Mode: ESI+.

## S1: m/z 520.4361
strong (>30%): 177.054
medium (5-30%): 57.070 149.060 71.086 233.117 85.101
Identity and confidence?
Ion C32H58NO4+, likely [M+NH4]+ of C32H54O4; structure open. Eluted at 588 s.
Fragment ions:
- m/z 57.070 C4H9+
- m/z 71.086 C5H11+
- m/z 85.101 C6H13+
- m/z 149.060 C9H9O2+
- m/z 177.054 C10H9O3+
- m/z 233.117 C14H17O3+

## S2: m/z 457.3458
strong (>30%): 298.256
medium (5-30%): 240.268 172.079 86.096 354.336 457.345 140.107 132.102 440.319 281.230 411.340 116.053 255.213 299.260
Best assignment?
Ion C25H49N2O3S+, likely [M+H]+ of C25H48N2O3S; structure open. Class: Carboxylic acids and derivatives. Eluted at 564 s.
Fragment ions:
- m/z 86.096 C5H12N+
- m/z 116.053 C5H10NS+
- m/z 132.102 C6H14NO2+
- m/z 140.107 C8H14NO+
- m/z 172.079 C8H14NOS+
- m/z 240.268 C16H34N+
- m/z 255.213 C16H31S+
- m/z 281.230 C18H33S+ (C7H16N2O3 lost)
- m/z 298.256 C18H36NS+ (C7H13NO3 lost)
- m/z 354.336 C22H44NO2+ (C3H5NOS lost)
- m/z 411.340 C24H47N2OS+ (CH2O2 lost)
- m/z 440.319 C25H46NO3S+ (NH3 lost)
- m/z 457.345 C25H49N2O3S+ (precursor)

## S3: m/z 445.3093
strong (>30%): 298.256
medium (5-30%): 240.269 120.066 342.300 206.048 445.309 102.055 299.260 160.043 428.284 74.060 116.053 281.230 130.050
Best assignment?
Ion C23H45N2O4S+, likely [M+H]+ of C23H44N2O4S; structure open. Class: Carboxylic acids and derivatives. Eluted at 507 s.
Possible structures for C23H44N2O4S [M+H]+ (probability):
- CCCCCCCCCCCCCCCC1NC(C(=O)NC(C(=O)O)C(C)O)CS1 (in silico), p=0.17
- not listed, p=0.83
Fragment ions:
- m/z 74.060 C3H8NO+
- m/z 102.055 C4H8NO2+
- m/z 116.053 C5H10NS+
- m/z 120.066 C4H10NO3+
- m/z 130.050 C5H8NO3+
- m/z 160.043 C6H10NO2S+
- m/z 206.048 C7H12NO4S+
- m/z 240.269 C16H34N+
- m/z 281.230 C18H33S+ (C5H12N2O4 lost)
- m/z 298.256 C18H36NS+ (C5H9NO4 lost)
- m/z 342.300 C20H40NO3+ (C3H5NOS lost)
- m/z 428.284 C23H42NO4S+ (NH3 lost)
- m/z 445.309 C23H45N2O4S+ (precursor)

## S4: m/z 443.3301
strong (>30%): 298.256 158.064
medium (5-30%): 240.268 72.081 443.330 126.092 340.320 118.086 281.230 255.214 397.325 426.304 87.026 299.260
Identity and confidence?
Ion C24H47N2O3S+, likely [M+H]+ of C24H46N2O3S; structure open. Class: Carboxylic acids and derivatives. Eluted at 547 s.
Possible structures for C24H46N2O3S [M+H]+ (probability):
- CCCCCCCCCCCCCCCC1NC(C(=O)NC(C(=O)O)C(C)C)CS1 (in silico), p=0.16
- not listed, p=0.84
Fragment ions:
- m/z 72.081 C4H10N+
- m/z 87.026 C4H7S+
- m/z 118.086 C5H12NO2+
- m/z 126.092 C7H12NO+
- m/z 158.064 C7H12NOS+
- m/z 240.268 C16H34N+
- m/z 255.214 C16H31S+ (C8H16N2O3 lost)
- m/z 281.230 C18H33S+ (C6H14N2O3 lost)
- m/z 298.256 C18H36NS+ (C6H11NO3 lost)
- m/z 340.320 C21H42NO2+ (C3H5NOS lost)
- m/z 397.325 C23H45N2OS+ (CH2O2 lost)
- m/z 426.304 C24H44NO3S+ (NH3 lost)
- m/z 443.330 C24H47N2O3S+ (precursor)

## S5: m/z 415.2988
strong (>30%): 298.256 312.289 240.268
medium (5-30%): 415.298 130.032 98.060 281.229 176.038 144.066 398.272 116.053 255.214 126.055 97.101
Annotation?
Ion C22H43N2O3S+, likely [M+H]+ of C22H42N2O3S; structure open. Class: Carboxylic acids and derivatives. Eluted at 528 s.
Possible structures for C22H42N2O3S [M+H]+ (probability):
- CCCCCCCCCCCCCCCC1NC(C(=O)NC(C)C(=O)O)CS1 (in silico), p=0.17
- not listed, p=0.83
Fragment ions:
- m/z 97.101 C7H13+
- m/z 98.060 C5H8NO+
- m/z 116.053 C5H10NS+
- m/z 126.055 C6H8NO2+
- m/z 130.032 C5H8NOS+
- m/z 144.066 C6H10NO3+
- m/z 176.038 C6H10NO3S+
- m/z 240.268 C16H34N+ (C6H9NO3S lost)
- m/z 255.214 C16H31S+ (C6H12N2O3 lost)
- m/z 281.229 C18H33S+ (C4H10N2O3 lost)
- m/z 298.256 C18H36NS+ (C4H7NO3 lost)
- m/z 312.289 C19H38NO2+ (C3H5NOS lost)
- m/z 398.272 C22H40NO3S+ (NH3 lost)
- m/z 415.298 C22H43N2O3S+ (precursor)

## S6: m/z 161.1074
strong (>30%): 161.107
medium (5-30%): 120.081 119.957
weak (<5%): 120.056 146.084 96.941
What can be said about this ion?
Ion formula C10H13N2+; adduct and structure open. Eluted at 491 s.
Fragment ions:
- m/z 120.081 C8H10N+ (C2H3N lost)
- m/z 146.084 C9H10N2+•
- m/z 161.107 C10H13N2+ (precursor)

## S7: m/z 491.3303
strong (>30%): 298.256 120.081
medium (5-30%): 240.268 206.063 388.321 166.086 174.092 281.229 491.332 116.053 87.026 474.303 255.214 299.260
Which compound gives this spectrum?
Ion C28H47N2O3S+, likely [M+H]+ of C28H46N2O3S; structure open. Class: Carboxylic acids and derivatives. Eluted at 560 s.
Possible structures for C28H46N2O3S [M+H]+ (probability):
- CCCCCCCCCCCCCCCC1NC(C(=O)NC(Cc2ccccc2)C(=O)O)CS1 (in silico), p=0.19
- not listed, p=0.81
Fragment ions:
- m/z 87.026 C4H7S+
- m/z 116.053 C5H10NS+
- m/z 120.081 C8H10N+
- m/z 166.086 C9H12NO2+
- m/z 174.092 C11H12NO+
- m/z 206.063 C11H12NOS+
- m/z 240.268 C16H34N+
- m/z 255.214 C16H31S+
- m/z 281.229 C18H33S+
- m/z 298.256 C18H36NS+ (C10H11NO3 lost)
- m/z 388.321 C25H42NO2+ (C3H5NOS lost)
- m/z 474.303 C28H44NO3S+ (NH3 lost)
- m/z 491.332 C28H47N2O3S+ (precursor)

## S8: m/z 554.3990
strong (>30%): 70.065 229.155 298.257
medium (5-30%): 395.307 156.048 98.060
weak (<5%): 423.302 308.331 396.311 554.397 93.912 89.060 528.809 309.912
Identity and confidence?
Ion C30H56N3O4S+, likely [M+H]+ of C30H55N3O4S; structure open. Class: Carboxylic acids and derivatives. Eluted at 537 s.
Fragment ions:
- m/z 70.065 C4H8N+
- m/z 98.060 C5H8NO+
- m/z 156.048 C7H10NOS+
- m/z 229.155 C11H21N2O3+
- m/z 298.257 C18H36NS+
- m/z 308.331 C21H42N+
- m/z 554.397 C30H56N3O4S+ (precursor)

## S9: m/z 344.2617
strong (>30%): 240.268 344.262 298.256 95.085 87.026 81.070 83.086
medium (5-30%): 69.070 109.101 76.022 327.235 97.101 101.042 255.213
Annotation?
Ion C19H38NO2S+, likely [M+H]+ of C19H37NO2S; structure open. Class: Carboxylic acids and derivatives. Eluted at 515 s.
Possible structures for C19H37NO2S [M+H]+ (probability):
- CCCCCCCCCCCCCCCC1NC(C(=O)O)CS1 (in silico), p=0.22
- not listed, p=0.78
Fragment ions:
- m/z 69.070 C5H9+
- m/z 76.022 C2H6NS+
- m/z 81.070 C6H9+
- m/z 83.086 C6H11+
- m/z 87.026 C4H7S+
- m/z 95.085 C7H11+
- m/z 97.101 C7H13+
- m/z 101.042 C5H9S+
- m/z 109.101 C8H13+
- m/z 240.268 C16H34N+ (C3H4O2S lost)
- m/z 255.213 C16H31S+ (C3H7NO2 lost)
- m/z 298.256 C18H36NS+ (CH2O2 lost)
- m/z 327.235 C19H35O2S+ (NH3 lost)
- m/z 344.262 C19H38NO2S+ (precursor)

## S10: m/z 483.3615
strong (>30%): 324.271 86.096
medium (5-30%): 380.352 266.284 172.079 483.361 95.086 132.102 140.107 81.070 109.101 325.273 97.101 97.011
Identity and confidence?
Ion C27H51N2O3S+, likely [M+H]+ of C27H50N2O3S; structure open. Class: Carboxylic acids and derivatives. Eluted at 569 s.
Fragment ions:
- m/z 81.070 C6H9+
- m/z 86.096 C5H12N+
- m/z 95.086 C7H11+
- m/z 97.011 C5H5S+
- m/z 97.101 C7H13+
- m/z 109.101 C8H13+
- m/z 132.102 C6H14NO2+
- m/z 140.107 C8H14NO+
- m/z 172.079 C8H14NOS+
- m/z 266.284 C18H36N+
- m/z 324.271 C20H38NS+ (C7H13NO3 lost)
- m/z 380.352 C24H46NO2+ (C3H5NOS lost)
- m/z 483.361 C27H51N2O3S+ (precursor)

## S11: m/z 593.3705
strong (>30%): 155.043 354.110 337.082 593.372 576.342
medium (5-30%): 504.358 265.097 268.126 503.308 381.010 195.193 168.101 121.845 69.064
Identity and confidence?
Best formula C29H54N4O5S as [M+Na]+; not identified further. Eluted at 521 s.
Fragment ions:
- m/z 155.043 C4H8N2NaO3+
- m/z 268.126 C10H19N3NaO4+
- m/z 337.082 C13H18N2NaO5S+
- m/z 354.110 C13H21N3NaO5S+
- m/z 504.358 C27H51N3NaO2S+ (C2H3NO3 lost)
- m/z 593.372 C29H54N4NaO5S+ (precursor)

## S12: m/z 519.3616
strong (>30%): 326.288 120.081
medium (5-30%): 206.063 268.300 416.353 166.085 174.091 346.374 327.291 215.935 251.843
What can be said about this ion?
Ion C30H51N2O3S+, likely [M+H]+ of C30H50N2O3S; structure open. Class: Carboxylic acids and derivatives. Eluted at 604 s.
Possible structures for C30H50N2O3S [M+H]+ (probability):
- CCCCCCCCC=CCCCCCCCCNC(CS)C(=O)NC(Cc1ccccc1)C(=O)O (in silico), p=0.21
- not listed, p=0.79
Fragment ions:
- m/z 120.081 C8H10N+
- m/z 166.085 C9H12NO2+
- m/z 174.091 C11H12NO+
- m/z 206.063 C11H12NOS+
- m/z 268.300 C18H38N+
- m/z 326.288 C20H40NS+ (C10H11NO3 lost)
- m/z 416.353 C27H46NO2+ (C3H5NOS lost)

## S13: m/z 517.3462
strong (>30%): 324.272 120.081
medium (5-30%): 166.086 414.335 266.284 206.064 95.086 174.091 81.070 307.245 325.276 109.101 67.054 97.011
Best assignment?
Ion C30H49N2O3S+, likely [M+H]+ of C30H48N2O3S; structure open. Class: Carboxylic acids and derivatives. Eluted at 562 s.
Possible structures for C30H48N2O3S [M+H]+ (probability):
- CCCCCC=CCC=CCCCCCCCCNC(CS)C(=O)NC(Cc1ccccc1)C(=O)O (in silico), p=0.16
- O=C(O)C(Cc1ccccc1)NC(=O)C1CSC2(CCCCCCCCCCCCCCCCC2)N1 (in silico), p=0.05
- not listed, p=0.79
Fragment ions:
- m/z 67.054 C5H7+
- m/z 81.070 C6H9+
- m/z 95.086 C7H11+
- m/z 97.011 C5H5S+
- m/z 109.101 C8H13+
- m/z 120.081 C8H10N+
- m/z 166.086 C9H12NO2+
- m/z 174.091 C11H12NO+
- m/z 206.064 C11H12NOS+
- m/z 266.284 C18H36N+
- m/z 307.245 C20H35S+
- m/z 324.272 C20H38NS+ (C10H11NO3 lost)
- m/z 414.335 C27H44NO2+ (C3H5NOS lost)

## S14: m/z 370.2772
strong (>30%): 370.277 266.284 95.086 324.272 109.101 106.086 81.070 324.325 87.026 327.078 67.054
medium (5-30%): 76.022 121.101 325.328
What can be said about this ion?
Best ion formula, uncertain: C21H40NO2S+. Eluted at 512 s.
Possible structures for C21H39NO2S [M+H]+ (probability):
- CCCCCCCCC=CCCCCCCCC1NC(C(=O)O)CS1 (in silico), p=0.21
- not listed, p=0.79
Fragment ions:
- m/z 67.054 C5H7+
- m/z 76.022 C2H6NS+
- m/z 81.070 C6H9+
- m/z 87.026 C4H7S+
- m/z 95.086 C7H11+
- m/z 106.086 C4H12NO2+
- m/z 109.101 C8H13+
- m/z 121.101 C9H13+
- m/z 266.284 C18H36N+ (C3H4O2S lost)
- m/z 324.272 C20H38NS+ (CH2O2 lost)
- m/z 370.277 C21H40NO2S+ (precursor)

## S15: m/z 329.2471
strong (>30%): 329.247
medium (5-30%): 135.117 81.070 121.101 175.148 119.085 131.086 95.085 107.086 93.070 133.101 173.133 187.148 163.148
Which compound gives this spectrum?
Ion formula C22H33O2+; adduct and structure open. Class: Fatty Acyls. Eluted at 499 s.
Fragment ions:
- m/z 81.070 C6H9+
- m/z 93.070 C7H9+
- m/z 95.085 C7H11+
- m/z 107.086 C8H11+
- m/z 119.085 C9H11+
- m/z 121.101 C9H13+
- m/z 131.086 C10H11+ (C12H22O2 lost)
- m/z 133.101 C10H13+ (C12H20O2 lost)
- m/z 135.117 C10H15+ (C12H18O2 lost)
- m/z 163.148 C12H19+ (C10H14O2 lost)
- m/z 173.133 C13H17+ (C9H16O2 lost)
- m/z 175.148 C13H19+ (C9H14O2 lost)
- m/z 187.148 C14H19+ (C8H14O2 lost)
- m/z 329.247 C22H33O2+ (precursor)

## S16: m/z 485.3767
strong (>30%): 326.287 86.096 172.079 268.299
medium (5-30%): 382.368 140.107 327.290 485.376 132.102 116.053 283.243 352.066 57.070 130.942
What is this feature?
Ion C27H53N2O3S+, likely [M+H]+ of C27H52N2O3S; structure open. Class: Carboxylic acids and derivatives. Eluted at 614 s.
Fragment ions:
- m/z 57.070 C4H9+
- m/z 86.096 C5H12N+
- m/z 116.053 C5H10NS+
- m/z 132.102 C6H14NO2+
- m/z 140.107 C8H14NO+
- m/z 172.079 C8H14NOS+
- m/z 326.287 C20H40NS+ (C7H13NO3 lost)
- m/z 382.368 C24H48NO2+ (C3H5NOS lost)
- m/z 485.376 C27H53N2O3S+ (precursor)

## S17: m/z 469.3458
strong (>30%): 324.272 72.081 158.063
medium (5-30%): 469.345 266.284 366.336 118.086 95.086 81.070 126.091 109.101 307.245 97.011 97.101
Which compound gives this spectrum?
Ion C26H49N2O3S+, likely [M+H]+ of C26H48N2O3S; structure open. Class: Carboxylic acids and derivatives. Eluted at 558 s.
Possible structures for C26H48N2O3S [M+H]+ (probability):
- CCCCCC=CCC=CCCCCCCCCNC(CS)C(=O)NC(C(=O)O)C(C)C (in silico), p=0.11
- CC(C)C(NC(=O)C1CSC2(CCCCCCCCCCCCCCCCC2)N1)C(=O)O (in silico), p=0.05
- not listed, p=0.84
Fragment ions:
- m/z 72.081 C4H10N+
- m/z 81.070 C6H9+
- m/z 95.086 C7H11+
- m/z 97.011 C5H5S+
- m/z 97.101 C7H13+
- m/z 109.101 C8H13+
- m/z 118.086 C5H12NO2+
- m/z 126.091 C7H12NO+
- m/z 158.063 C7H12NOS+
- m/z 266.284 C18H36N+
- m/z 307.245 C20H35S+ (C6H14N2O3 lost)
- m/z 324.272 C20H38NS+ (C6H11NO3 lost)
- m/z 366.336 C23H44NO2+ (C3H5NOS lost)
- m/z 469.345 C26H49N2O3S+ (precursor)

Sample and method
Species named by the depositors: Mammalia
Acquired on: Q Exactive
Material: in vitro digested food
Method: LC-MS/MS, Q Exactive, DDA
Extract: 50% methanol
Data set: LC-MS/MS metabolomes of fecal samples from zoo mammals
